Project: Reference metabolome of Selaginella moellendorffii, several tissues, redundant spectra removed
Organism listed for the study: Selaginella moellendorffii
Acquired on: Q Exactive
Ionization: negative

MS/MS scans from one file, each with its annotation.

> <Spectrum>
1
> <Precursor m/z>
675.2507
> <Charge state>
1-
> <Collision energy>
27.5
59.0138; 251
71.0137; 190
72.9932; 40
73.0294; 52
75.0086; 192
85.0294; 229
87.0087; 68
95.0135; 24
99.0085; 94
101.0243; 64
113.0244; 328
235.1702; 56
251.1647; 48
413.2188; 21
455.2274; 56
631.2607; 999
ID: Ion formula C30H43O17-; adduct and structure open.

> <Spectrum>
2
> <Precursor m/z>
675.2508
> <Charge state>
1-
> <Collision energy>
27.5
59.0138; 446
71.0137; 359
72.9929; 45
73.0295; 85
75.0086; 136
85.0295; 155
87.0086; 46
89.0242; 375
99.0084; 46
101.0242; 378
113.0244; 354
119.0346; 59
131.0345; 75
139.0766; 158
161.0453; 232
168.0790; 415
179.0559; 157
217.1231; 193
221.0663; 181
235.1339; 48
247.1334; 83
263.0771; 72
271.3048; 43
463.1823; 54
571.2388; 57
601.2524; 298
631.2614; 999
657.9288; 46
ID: Ion formula C30H43O17-; adduct and structure open.

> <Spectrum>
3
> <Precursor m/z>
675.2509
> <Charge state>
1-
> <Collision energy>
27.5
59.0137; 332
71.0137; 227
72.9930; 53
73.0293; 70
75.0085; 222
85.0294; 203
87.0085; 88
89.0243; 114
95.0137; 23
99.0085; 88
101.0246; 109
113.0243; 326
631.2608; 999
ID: Ion formula C30H43O17-; adduct and structure open.

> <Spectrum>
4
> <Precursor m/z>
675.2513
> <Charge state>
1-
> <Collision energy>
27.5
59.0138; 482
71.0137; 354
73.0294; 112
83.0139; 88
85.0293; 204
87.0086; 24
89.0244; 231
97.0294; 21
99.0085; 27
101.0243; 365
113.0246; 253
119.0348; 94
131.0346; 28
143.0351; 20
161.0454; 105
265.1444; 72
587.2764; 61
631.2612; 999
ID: Ion formula C30H43O17-; adduct and structure open.

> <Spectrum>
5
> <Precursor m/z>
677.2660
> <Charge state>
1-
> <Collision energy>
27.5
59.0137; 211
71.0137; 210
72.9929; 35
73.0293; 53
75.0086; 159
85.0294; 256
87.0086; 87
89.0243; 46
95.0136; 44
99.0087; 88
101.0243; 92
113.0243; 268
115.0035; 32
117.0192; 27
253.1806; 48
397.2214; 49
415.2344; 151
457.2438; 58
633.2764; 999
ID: Ion formula C30H45O17-; adduct and structure open.

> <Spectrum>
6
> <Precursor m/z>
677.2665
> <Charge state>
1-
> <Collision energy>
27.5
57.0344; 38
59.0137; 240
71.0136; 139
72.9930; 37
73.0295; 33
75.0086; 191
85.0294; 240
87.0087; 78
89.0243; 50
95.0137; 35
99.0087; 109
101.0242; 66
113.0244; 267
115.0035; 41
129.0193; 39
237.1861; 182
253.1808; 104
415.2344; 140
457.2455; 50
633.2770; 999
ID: Ion formula C30H45O17-; adduct and structure open. Likely class: Prenol lipids.

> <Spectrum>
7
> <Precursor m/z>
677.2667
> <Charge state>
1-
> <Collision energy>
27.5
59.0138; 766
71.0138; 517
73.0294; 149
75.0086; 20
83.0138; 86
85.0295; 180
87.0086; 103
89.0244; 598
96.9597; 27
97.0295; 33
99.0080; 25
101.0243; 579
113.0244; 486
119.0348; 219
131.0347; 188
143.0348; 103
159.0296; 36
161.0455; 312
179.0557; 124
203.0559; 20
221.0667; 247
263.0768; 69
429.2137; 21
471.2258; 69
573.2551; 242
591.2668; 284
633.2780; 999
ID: Ion formula C30H45O17-; adduct and structure open.

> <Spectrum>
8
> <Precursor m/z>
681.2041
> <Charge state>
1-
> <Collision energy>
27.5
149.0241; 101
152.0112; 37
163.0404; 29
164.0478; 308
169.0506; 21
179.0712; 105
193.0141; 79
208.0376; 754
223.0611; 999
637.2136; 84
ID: C31H37O17-; most likely C31H38O17 as [M-H]-. No structure assigned.

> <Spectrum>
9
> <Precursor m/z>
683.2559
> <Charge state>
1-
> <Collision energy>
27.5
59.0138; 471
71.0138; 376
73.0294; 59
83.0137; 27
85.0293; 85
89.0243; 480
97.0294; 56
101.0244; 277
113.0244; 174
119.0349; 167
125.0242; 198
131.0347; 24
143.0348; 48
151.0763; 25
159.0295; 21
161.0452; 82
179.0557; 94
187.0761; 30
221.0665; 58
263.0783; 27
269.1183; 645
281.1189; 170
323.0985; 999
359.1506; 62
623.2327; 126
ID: Ion formula C32H43O16-; adduct and structure open.

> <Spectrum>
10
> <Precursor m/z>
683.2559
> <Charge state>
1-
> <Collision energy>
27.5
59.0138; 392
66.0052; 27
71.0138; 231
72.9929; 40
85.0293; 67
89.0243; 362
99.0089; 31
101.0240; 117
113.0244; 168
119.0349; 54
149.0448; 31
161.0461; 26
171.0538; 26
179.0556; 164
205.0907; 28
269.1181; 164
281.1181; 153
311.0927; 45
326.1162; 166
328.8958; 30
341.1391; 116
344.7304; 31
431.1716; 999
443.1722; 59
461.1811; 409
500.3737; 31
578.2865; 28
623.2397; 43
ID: C32H43O16-; most likely C30H40O14 as [M+CH3COO]-. No structure assigned.

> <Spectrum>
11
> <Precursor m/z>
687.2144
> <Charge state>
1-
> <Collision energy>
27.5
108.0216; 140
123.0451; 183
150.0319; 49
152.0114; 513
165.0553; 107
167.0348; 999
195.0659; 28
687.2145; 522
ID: C30H39O18-; most likely C30H40O18 as [M-H]-. No structure assigned.
Structure candidates for C30H40O18 [M-H]-, most likely first: 9% COc1cc(C(=O)OCC23C4OC5(O)CC(C)(O4)C2(OC2OC(CO)C(OC4OC(CO)C(O)C(O)C4O)C(O)C2O)CC53)ccc1O (in silico); 5% COc1cc(C(=O)OCC23C4OC5(O)CC(C)(O4)C2(OC2OC(COC4OC(CO)C(O)C(O)C4O)C(O)C(O)C2O)CC53)ccc1O (in silico); 86% none of these

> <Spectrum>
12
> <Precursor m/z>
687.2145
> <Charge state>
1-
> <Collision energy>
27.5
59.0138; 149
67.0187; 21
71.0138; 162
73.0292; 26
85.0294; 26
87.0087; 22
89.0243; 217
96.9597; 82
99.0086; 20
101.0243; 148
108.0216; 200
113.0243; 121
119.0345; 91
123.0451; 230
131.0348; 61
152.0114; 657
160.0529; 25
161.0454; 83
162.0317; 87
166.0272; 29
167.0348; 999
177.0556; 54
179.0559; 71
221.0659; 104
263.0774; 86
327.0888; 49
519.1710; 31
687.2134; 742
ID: C30H39O18-; most likely C30H40O18 as [M-H]-. No structure assigned. Likely class: Tannins.
Structure candidates for C30H40O18 [M-H]-, most likely first: 9% COc1cc(C(=O)OCC23C4OC5(O)CC(C)(O4)C2(OC2OC(CO)C(OC4OC(CO)C(O)C(O)C4O)C(O)C2O)CC53)ccc1O (in silico); 5% COc1cc(C(=O)OCC23C4OC5(O)CC(C)(O4)C2(OC2OC(COC4OC(CO)C(O)C(O)C4O)C(O)C(O)C2O)CC53)ccc1O (in silico); 86% none of these

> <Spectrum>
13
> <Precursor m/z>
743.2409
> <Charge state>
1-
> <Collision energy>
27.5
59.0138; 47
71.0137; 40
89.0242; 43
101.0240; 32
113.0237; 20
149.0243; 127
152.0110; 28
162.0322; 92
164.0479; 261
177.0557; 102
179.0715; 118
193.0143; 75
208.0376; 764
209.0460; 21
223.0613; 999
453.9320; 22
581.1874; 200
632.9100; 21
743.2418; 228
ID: C33H43O19-; most likely C33H44O19 as [M-H]-. No structure assigned.

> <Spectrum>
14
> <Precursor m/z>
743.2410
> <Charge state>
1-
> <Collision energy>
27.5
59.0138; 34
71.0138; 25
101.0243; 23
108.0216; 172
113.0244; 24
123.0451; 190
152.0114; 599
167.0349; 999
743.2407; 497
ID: C33H43O19-; most likely C33H44O19 as [M-H]-. No structure assigned.

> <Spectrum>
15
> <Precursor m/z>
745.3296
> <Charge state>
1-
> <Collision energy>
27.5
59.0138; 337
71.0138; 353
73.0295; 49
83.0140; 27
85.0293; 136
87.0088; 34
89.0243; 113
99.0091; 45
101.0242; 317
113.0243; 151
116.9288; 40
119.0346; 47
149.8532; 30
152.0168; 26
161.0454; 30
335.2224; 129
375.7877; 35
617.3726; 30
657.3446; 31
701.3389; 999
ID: Ion formula C35H53O17-; adduct and structure open.

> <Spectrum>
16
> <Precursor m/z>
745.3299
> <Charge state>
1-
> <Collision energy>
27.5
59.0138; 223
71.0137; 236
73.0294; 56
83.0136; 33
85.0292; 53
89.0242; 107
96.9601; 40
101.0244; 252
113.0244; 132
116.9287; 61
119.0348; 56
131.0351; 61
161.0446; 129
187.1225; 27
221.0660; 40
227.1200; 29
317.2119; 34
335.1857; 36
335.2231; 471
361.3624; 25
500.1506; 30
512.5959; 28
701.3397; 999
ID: C35H53O17-; most likely C35H54O17 as [M-H]-. No structure assigned.

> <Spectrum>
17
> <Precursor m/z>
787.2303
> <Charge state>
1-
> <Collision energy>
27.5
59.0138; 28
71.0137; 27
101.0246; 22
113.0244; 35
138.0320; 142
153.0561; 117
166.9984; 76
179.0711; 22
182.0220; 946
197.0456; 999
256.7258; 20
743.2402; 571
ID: C34H43O21-; most likely C34H44O21 as [M-H]-. No structure assigned.

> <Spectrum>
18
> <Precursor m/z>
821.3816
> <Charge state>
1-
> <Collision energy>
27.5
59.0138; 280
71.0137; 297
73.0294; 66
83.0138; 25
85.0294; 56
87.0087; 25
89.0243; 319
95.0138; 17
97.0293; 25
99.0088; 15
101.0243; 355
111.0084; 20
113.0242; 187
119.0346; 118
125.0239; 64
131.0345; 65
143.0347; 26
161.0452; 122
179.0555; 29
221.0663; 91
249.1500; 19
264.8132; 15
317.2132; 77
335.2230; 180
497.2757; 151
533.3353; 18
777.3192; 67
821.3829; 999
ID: C38H61O19-; most likely C38H62O19 as [M-H]-. No structure assigned.

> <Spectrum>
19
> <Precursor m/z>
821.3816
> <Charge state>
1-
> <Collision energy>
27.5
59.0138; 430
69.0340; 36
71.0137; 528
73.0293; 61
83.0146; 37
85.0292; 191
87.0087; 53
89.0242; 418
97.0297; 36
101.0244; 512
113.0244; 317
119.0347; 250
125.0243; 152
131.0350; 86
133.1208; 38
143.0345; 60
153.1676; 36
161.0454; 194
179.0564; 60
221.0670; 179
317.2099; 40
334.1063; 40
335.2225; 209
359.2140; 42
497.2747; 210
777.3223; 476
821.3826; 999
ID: C38H61O19-; most likely C38H62O19 as [M-H]-. No structure assigned.

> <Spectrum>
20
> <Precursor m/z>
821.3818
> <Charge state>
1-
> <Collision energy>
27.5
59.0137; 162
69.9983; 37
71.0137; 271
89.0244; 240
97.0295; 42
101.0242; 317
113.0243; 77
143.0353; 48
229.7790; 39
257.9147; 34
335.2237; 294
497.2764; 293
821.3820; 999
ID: C38H61O19-; most likely C38H62O19 as [M-H]-. No structure assigned.
